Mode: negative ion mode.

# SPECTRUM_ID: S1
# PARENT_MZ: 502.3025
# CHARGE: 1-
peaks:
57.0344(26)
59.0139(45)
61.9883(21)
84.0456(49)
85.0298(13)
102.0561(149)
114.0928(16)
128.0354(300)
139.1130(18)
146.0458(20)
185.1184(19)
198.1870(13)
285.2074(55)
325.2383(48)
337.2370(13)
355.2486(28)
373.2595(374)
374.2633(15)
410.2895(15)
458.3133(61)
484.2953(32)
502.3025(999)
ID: The ion is C25H44NO9-. Collision energy 27.5.
Peaks: 57.0344 C3H5O-; 59.0139 C2H3O2-; 84.0456 C4H6NO-; 102.0561 C4H8NO2-; 114.0928 C6H12NO-; 128.0354 C5H6NO3-; 139.1130 C9H15O-; 146.0458 C5H8NO4-; 185.1184 C10H17O3-; 285.2074 C16H29O4-; 325.2383 C19H33O4-; 355.2486 C20H35O5-; 373.2595 C20H37O6-; 458.3133 C24H44NO7-; 502.3025 C25H44NO9- precursor

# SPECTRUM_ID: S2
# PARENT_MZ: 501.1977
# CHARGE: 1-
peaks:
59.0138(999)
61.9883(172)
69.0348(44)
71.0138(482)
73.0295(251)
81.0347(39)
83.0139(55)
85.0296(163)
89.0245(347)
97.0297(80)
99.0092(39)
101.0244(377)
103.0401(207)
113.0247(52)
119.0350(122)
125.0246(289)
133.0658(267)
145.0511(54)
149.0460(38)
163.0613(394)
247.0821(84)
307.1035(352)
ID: The ion is C23H33O12-. Collision energy 27.5.
Peaks: 59.0138 C2H3O2-; 69.0348 C4H5O-; 71.0138 C3H3O2-; 73.0295 C3H5O2-; 83.0139 C4H3O2-; 85.0296 C4H5O2-; 89.0245 C3H5O3-; 97.0297 C5H5O2-; 101.0244 C4H5O3-; 103.0401 C4H7O3-; 113.0247 C5H5O3-; 119.0350 C4H7O4-; 125.0246 C6H5O3-; 133.0658 C9H9O-; 145.0511 C6H9O4-; 163.0613 C6H11O5-; 247.0821 C10H15O7-; 307.1035 C12H19O9-

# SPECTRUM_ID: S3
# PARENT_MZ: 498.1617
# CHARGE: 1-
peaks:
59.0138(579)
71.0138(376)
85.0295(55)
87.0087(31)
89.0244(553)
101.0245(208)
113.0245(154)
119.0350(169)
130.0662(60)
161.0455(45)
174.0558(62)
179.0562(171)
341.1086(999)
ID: Ion C22H28NO12-; neutral C22H29NO12, RDBE 9; structure open. Collision energy 27.5.
Peaks: 59.0138 C2H3O2-; 71.0138 C3H3O2-; 85.0295 C4H5O2-; 89.0244 C3H5O3-; 101.0245 C4H5O3-; 113.0245 C5H5O3-; 119.0350 C4H7O4-; 130.0662 C9H8N-; 161.0455 C6H9O5-; 174.0558 C10H8NO2-; 179.0562 C6H11O6-; 341.1086 C12H21O11-

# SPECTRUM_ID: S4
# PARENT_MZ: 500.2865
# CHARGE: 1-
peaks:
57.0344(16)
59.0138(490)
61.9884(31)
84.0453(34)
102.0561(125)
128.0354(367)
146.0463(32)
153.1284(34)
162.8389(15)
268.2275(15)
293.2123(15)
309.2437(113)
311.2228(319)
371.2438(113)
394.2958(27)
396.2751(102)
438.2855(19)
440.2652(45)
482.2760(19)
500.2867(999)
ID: Ion C25H42NO9-, likely [M-H]- of C25H43NO9; structure open. Collision energy 27.5.
Peaks: 59.0138 C2H3O2-; 84.0453 C4H6NO-; 102.0561 C4H8NO2-; 128.0354 C5H6NO3-; 146.0463 C5H8NO4-; 153.1284 C10H17O-; 309.2437 C19H33O3-; 311.2228 C18H31O4-; 371.2438 C20H35O6-; 394.2958 C23H40NO4-; 396.2751 C22H38NO5-; 440.2652 C23H38NO7-; 500.2867 C25H42NO9- precursor

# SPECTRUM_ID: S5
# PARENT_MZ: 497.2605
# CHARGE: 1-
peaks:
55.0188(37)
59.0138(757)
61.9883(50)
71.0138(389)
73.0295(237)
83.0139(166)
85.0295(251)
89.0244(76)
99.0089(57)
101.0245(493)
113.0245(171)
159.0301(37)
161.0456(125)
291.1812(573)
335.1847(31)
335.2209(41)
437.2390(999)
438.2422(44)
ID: Ion C22H41O12-, likely [M+CH3COO]- of C20H38O10; structure open. Class: Fatty Acyls. Collision energy 27.5.
Peaks: 59.0138 C2H3O2-; 71.0138 C3H3O2-; 73.0295 C3H5O2-; 83.0139 C4H3O2-; 85.0295 C4H5O2-; 89.0244 C3H5O3-; 99.0089 C4H3O3-; 101.0245 C4H5O3-; 113.0245 C5H5O3-; 161.0456 C6H9O5-; 291.1812 C14H27O6-; 437.2390 C20H37O10-
Ranked candidates for C20H38O10 [M+CH3COO]-: CCCCCCCCOC1OC(COC2OC(C)C(O)C(O)C2O)C(O)C(O)C1O 0.09; CCC(CCOC1OC(COC2OC(C)C(O)C(O)C2O)C(O)C(O)C1O)C(C)C (in silico) 0.05; CCCCCCCCOC1OC(CO)C(O)C(OC2OC(C)C(O)C(O)C2O)C1O 0.04; CCCCCCCCOC1OC(CO)C(OC2OC(C)C(O)C(O)C2O)C(O)C1O 0.04; other 0.78

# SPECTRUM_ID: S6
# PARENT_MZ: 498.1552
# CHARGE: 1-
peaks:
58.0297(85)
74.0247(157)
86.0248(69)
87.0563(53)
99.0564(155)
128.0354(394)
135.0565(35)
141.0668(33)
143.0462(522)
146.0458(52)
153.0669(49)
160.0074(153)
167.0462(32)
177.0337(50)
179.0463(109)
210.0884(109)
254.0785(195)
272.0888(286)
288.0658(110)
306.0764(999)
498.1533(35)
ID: Ion C21H28N3O9S-, likely [M-H]- of C21H29N3O9S; structure open. Class: Carboxylic acids and derivatives. Collision energy 27.5.
Peaks: 58.0297 C2H4NO-; 74.0247 C2H4NO2-; 86.0248 C3H4NO2-; 87.0563 C3H7N2O-; 99.0564 C4H7N2O-; 128.0354 C5H6NO3-; 143.0462 C5H7N2O3-; 146.0458 C5H8NO4-; 153.0669 C7H9N2O2-; 160.0074 C5H6NO3S-; 177.0337 C5H9N2O3S-; 179.0463 C8H7N2O3-; 210.0884 C9H12N3O3-; 254.0785 C10H12N3O5-; 272.0888 C10H14N3O6-; 288.0658 C10H14N3O5S-; 306.0764 C10H16N3O6S-; 498.1533 C21H28N3O9S- precursor

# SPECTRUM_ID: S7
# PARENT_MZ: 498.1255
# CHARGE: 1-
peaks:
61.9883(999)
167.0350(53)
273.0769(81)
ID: Formula only (level 4): ion C21H24NO13-; adduct uncertain. Collision energy 27.5.
Peaks: 167.0350 C8H7O4-; 273.0769 C15H13O5-

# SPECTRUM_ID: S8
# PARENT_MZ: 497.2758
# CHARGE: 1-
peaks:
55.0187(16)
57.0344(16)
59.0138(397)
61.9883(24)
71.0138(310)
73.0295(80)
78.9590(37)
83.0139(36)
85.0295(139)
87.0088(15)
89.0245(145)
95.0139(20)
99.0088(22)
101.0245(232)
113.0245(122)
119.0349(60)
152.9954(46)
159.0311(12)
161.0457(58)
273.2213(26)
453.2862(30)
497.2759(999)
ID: Ion C26H41O9-, likely [M-H]- of C26H42O9; structure open. Class: Prenol lipids. Collision energy 27.5.
Peaks: 55.0187 C3H3O-; 57.0344 C3H5O-; 59.0138 C2H3O2-; 71.0138 C3H3O2-; 73.0295 C3H5O2-; 83.0139 C4H3O2-; 85.0295 C4H5O2-; 89.0245 C3H5O3-; 95.0139 C5H3O2-; 99.0088 C4H3O3-; 101.0245 C4H5O3-; 113.0245 C5H5O3-; 119.0349 C4H7O4-; 161.0457 C6H9O5-; 453.2862 C25H41O7-; 497.2759 C26H41O9- precursor

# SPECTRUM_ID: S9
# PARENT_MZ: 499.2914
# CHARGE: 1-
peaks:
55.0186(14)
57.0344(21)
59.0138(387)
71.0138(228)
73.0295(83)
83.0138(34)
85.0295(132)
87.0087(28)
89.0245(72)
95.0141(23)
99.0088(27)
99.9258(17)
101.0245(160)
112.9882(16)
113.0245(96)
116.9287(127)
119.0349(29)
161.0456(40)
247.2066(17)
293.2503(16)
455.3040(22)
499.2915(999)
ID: The ion is C26H43O9-. Class: Prenol lipids. Collision energy 27.5.
Peaks: 57.0344 C3H5O-; 59.0138 C2H3O2-; 71.0138 C3H3O2-; 73.0295 C3H5O2-; 83.0138 C4H3O2-; 85.0295 C4H5O2-; 87.0087 C3H3O3-; 89.0245 C3H5O3-; 95.0141 C5H3O2-; 99.0088 C4H3O3-; 101.0245 C4H5O3-; 112.9882 C4HO4-; 113.0245 C5H5O3-; 119.0349 C4H7O4-; 161.0456 C6H9O5-; 247.2066 C17H27O-; 499.2915 C26H43O9- precursor

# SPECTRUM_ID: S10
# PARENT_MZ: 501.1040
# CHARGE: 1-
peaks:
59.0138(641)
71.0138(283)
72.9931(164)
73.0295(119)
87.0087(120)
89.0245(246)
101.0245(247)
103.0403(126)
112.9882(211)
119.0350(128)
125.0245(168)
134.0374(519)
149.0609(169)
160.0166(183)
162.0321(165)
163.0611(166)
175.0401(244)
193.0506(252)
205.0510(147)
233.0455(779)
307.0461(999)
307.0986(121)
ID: The ion is C24H21O12-. Collision energy 27.5.
Peaks: 59.0138 C2H3O2-; 71.0138 C3H3O2-; 72.9931 C2HO3-; 73.0295 C3H5O2-; 87.0087 C3H3O3-; 89.0245 C3H5O3-; 101.0245 C4H5O3-; 103.0403 C4H7O3-; 112.9882 C4HO4-; 119.0350 C4H7O4-; 125.0245 C6H5O3-; 134.0374 C8H6O2-•; 149.0609 C9H9O2-; 162.0321 C9H6O3-•; 163.0611 C6H11O5-; 175.0401 C10H7O3-; 193.0506 C10H9O4-; 205.0510 C11H9O4-; 233.0455 C12H9O5-; 307.0461 C14H11O8-; 307.0986 C19H15O4-

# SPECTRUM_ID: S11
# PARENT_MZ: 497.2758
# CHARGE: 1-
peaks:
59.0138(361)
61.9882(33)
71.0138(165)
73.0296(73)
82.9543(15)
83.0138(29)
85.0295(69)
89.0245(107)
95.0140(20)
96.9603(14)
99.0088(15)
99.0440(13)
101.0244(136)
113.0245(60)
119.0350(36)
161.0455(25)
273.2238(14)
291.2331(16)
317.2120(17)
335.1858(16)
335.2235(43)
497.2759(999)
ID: Ion C26H41O9-, likely [M-H]- of C26H42O9; structure open. Class: Prenol lipids. Collision energy 27.5.
Peaks: 59.0138 C2H3O2-; 71.0138 C3H3O2-; 73.0296 C3H5O2-; 83.0138 C4H3O2-; 85.0295 C4H5O2-; 89.0245 C3H5O3-; 95.0140 C5H3O2-; 99.0088 C4H3O3-; 101.0244 C4H5O3-; 113.0245 C5H5O3-; 119.0350 C4H7O4-; 161.0455 C6H9O5-; 291.2331 C19H31O2-; 317.2120 C20H29O3-; 335.2235 C20H31O4-; 497.2759 C26H41O9- precursor

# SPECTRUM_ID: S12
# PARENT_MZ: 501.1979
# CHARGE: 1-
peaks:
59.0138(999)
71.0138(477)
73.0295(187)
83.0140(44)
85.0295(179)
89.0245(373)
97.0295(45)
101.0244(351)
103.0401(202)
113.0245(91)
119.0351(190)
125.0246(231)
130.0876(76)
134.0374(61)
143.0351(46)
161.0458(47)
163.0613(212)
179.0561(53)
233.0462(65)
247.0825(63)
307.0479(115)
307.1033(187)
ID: Ion C23H33O12-, likely [M+CH3COO]- of C21H30O10; structure open. Collision energy 27.5.
Peaks: 59.0138 C2H3O2-; 71.0138 C3H3O2-; 73.0295 C3H5O2-; 83.0140 C4H3O2-; 85.0295 C4H5O2-; 89.0245 C3H5O3-; 97.0295 C5H5O2-; 101.0244 C4H5O3-; 103.0401 C4H7O3-; 113.0245 C5H5O3-; 119.0351 C4H7O4-; 125.0246 C6H5O3-; 143.0351 C6H7O4-; 161.0458 C6H9O5-; 163.0613 C6H11O5-; 179.0561 C6H11O6-; 233.0462 C12H9O5-; 247.0825 C10H15O7-; 307.1033 C12H19O9-

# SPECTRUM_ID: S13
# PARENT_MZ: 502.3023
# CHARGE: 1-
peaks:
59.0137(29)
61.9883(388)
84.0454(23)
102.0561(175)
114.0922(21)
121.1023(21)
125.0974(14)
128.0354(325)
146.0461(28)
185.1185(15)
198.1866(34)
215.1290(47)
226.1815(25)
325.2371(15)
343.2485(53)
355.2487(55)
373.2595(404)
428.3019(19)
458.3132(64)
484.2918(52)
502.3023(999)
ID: The ion is C25H44NO9-. Collision energy 27.5.
Peaks: 59.0137 C2H3O2-; 84.0454 C4H6NO-; 102.0561 C4H8NO2-; 114.0922 C6H12NO-; 121.1023 C9H13-; 128.0354 C5H6NO3-; 146.0461 C5H8NO4-; 198.1866 C12H24NO-; 215.1290 C11H19O4-; 226.1815 C13H24NO2-; 343.2485 C19H35O5-; 355.2487 C20H35O5-; 373.2595 C20H37O6-; 428.3019 C23H42NO6-; 458.3132 C24H44NO7-; 484.2918 C25H42NO8-; 502.3023 C25H44NO9- precursor

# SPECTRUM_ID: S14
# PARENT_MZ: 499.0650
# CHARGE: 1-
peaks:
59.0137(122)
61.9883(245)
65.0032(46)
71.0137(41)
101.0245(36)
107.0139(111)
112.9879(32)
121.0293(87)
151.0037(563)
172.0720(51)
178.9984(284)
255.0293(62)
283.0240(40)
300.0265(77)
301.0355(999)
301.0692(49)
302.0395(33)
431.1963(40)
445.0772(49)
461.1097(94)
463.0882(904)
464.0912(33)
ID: The ion is C21H20ClO12-. Collision energy 27.5.
Peaks: 59.0137 C2H3O2-; 65.0032 C4HO-; 71.0137 C3H3O2-; 121.0293 C7H5O2-; 283.0240 C9H12ClO8-; 301.0355 C15H9O7-; 445.0772 C21H17O11-; 463.0882 C21H19O12-

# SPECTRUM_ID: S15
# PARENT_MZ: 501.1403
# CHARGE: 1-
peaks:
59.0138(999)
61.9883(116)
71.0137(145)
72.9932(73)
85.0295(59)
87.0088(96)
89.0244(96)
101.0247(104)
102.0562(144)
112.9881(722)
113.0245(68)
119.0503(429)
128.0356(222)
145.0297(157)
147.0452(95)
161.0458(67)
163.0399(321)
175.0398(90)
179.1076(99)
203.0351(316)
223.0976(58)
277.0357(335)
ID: The ion is C25H25O11-. Collision energy 27.5.
Peaks: 59.0138 C2H3O2-; 71.0137 C3H3O2-; 72.9932 C2HO3-; 85.0295 C4H5O2-; 87.0088 C3H3O3-; 89.0244 C3H5O3-; 101.0247 C4H5O3-; 112.9881 C4HO4-; 113.0245 C5H5O3-; 119.0503 C8H7O-; 145.0297 C9H5O2-; 147.0452 C9H7O2-; 161.0458 C6H9O5-; 163.0399 C9H7O3-; 175.0398 C10H7O3-; 179.1076 C11H15O2-; 203.0351 C11H7O4-; 223.0976 C12H15O4-; 277.0357 C13H9O7-

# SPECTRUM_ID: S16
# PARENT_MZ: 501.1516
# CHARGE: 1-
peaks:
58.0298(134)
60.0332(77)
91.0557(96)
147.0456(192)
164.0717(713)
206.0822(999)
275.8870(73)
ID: The ion is C24H25N2O10-. Collision energy 27.5.
Peaks: 58.0298 C2H4NO-; 91.0557 C7H7-; 147.0456 C9H7O2-; 164.0717 C9H10NO2-; 206.0822 C11H12NO3-
Ranked candidates for C12H13NO5 [2M-H]-: n-carboxyacetyl-d-phenylalanine, O=C(O)CC(=O)NC(Cc1ccccc1)C(=O)O 0.30; 2-acetamido-2-benzylpropanedioic acid, CC(=O)NC(Cc1ccccc1)(C(=O)O)C(=O)O 0.04; other 0.66

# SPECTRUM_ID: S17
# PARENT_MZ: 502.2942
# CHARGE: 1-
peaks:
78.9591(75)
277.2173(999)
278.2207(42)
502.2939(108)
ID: Ion C25H45NO7P-, likely [M-H]- of C25H46NO7P; structure open. Class: Glycerophospholipids. Collision energy 27.5.
Peaks: 78.9591 O3P-; 277.2173 C18H29O2-; 502.2939 C25H45NO7P- precursor
Ranked candidates for C25H46NO7P [M-H]-: CCC=CCC=CCC=CCCCCCCCC(=O)OCC(O)COP(=O)(O)OCCN(C)C 0.43; other 0.57

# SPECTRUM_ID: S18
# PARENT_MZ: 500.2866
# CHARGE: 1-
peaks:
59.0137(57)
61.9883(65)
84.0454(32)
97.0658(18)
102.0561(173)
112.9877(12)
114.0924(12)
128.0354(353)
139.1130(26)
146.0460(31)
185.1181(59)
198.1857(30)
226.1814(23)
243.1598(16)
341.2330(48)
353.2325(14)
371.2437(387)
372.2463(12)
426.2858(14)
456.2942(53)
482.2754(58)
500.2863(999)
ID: The ion is C25H42NO9-. Collision energy 27.5.
Peaks: 59.0137 C2H3O2-; 84.0454 C4H6NO-; 97.0658 C6H9O-; 102.0561 C4H8NO2-; 128.0354 C5H6NO3-; 139.1130 C9H15O-; 146.0460 C5H8NO4-; 185.1181 C10H17O3-; 198.1857 C12H24NO-; 226.1814 C13H24NO2-; 243.1598 C13H23O4-; 341.2330 C19H33O5-; 371.2437 C20H35O6-; 482.2754 C25H40NO8-; 500.2863 C25H42NO9- precursor

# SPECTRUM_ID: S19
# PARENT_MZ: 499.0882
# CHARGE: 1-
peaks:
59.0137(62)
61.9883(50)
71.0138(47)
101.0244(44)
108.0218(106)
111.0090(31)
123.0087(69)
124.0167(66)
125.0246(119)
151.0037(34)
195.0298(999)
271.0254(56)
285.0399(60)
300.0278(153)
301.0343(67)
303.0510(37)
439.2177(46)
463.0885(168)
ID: Level 4: C24H20O12 | [M-H]-. Collision energy 27.5.
Peaks: 59.0137 C2H3O2-; 71.0138 C3H3O2-; 101.0244 C4H5O3-; 108.0218 C6H4O2-•; 125.0246 C6H5O3-; 195.0298 C9H7O5-; 285.0399 C15H9O6-; 300.0278 C15H8O7-•

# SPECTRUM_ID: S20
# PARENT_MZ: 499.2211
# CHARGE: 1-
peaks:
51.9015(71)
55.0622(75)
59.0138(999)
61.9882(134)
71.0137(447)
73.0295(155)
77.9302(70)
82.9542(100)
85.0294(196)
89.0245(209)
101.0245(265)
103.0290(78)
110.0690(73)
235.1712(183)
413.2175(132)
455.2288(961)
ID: The ion is C24H35O11-. Class: Prenol lipids. Collision energy 27.5.
Peaks: 59.0138 C2H3O2-; 71.0137 C3H3O2-; 73.0295 C3H5O2-; 85.0294 C4H5O2-; 89.0245 C3H5O3-; 101.0245 C4H5O3-; 235.1712 C15H23O2-; 413.2175 C21H33O8-; 455.2288 C23H35O9-

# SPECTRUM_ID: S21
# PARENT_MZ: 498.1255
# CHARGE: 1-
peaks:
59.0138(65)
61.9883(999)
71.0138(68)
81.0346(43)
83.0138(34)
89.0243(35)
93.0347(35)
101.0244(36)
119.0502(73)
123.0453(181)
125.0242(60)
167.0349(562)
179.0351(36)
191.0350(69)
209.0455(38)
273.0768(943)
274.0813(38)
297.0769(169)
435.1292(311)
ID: The ion is best explained as C21H24NO13-. Collision energy 27.5.
Peaks: 59.0138 C2H3O2-; 71.0138 C3H3O2-; 81.0346 C5H5O-; 119.0502 C8H7O-; 123.0453 C7H7O2-; 125.0242 C6H5O3-; 167.0349 C8H7O4-; 191.0350 C10H7O4-; 273.0768 C15H13O5-; 297.0769 C17H13O5-

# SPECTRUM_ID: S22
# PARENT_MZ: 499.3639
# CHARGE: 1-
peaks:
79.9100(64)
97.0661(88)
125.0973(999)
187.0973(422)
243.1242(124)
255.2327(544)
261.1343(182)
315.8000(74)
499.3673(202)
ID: The ion is C28H51O7-. Class: Glycerolipids. Collision energy 27.5.
Peaks: 97.0661 C6H9O-; 125.0973 C8H13O-; 187.0973 C9H15O4-; 243.1242 C12H19O5-; 255.2327 C16H31O2-; 261.1343 C12H21O6-; 499.3673 C28H51O7- precursor

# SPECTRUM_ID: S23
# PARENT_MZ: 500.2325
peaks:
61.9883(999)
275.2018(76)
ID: Unknown. Collision energy 27.5.

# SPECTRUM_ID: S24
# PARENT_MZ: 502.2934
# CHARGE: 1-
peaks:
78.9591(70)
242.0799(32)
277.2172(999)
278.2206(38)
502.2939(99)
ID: Ion C25H45NO7P-, likely [M-H]- of C25H46NO7P; structure open. Collision energy 27.5.
Peaks: 78.9591 O3P-; 277.2172 C18H29O2-; 502.2939 C25H45NO7P- precursor
Ranked candidates for C25H46NO7P [M-H]-: CCC=CCC=CCC=CCCCCCCCC(=O)OCC(O)COP(=O)(O)OCCN(C)C 0.43; other 0.57

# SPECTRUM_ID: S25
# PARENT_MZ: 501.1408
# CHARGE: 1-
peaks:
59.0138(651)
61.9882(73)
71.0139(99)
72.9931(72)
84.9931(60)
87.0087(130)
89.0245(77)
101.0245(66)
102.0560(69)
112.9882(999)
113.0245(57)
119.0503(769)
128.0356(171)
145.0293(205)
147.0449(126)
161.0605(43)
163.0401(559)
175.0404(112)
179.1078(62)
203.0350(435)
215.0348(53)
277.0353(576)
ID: Ion C25H25O11-, likely [M-H]- of C25H26O11; structure open. Collision energy 27.5.
Peaks: 59.0138 C2H3O2-; 71.0139 C3H3O2-; 72.9931 C2HO3-; 84.9931 C3HO3-; 87.0087 C3H3O3-; 89.0245 C3H5O3-; 101.0245 C4H5O3-; 112.9882 C4HO4-; 113.0245 C5H5O3-; 119.0503 C8H7O-; 145.0293 C9H5O2-; 147.0449 C9H7O2-; 161.0605 C10H9O2-; 163.0401 C9H7O3-; 175.0404 C10H7O3-; 179.1078 C11H15O2-; 203.0350 C11H7O4-; 215.0348 C12H7O4-; 277.0353 C13H9O7-

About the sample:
Source given for the study: Sagittaria trifolia
Instrument: Q Exactive
Dataset: Reference metabolome of Sagittaria trifolia, several tissues, redundant spectra removed
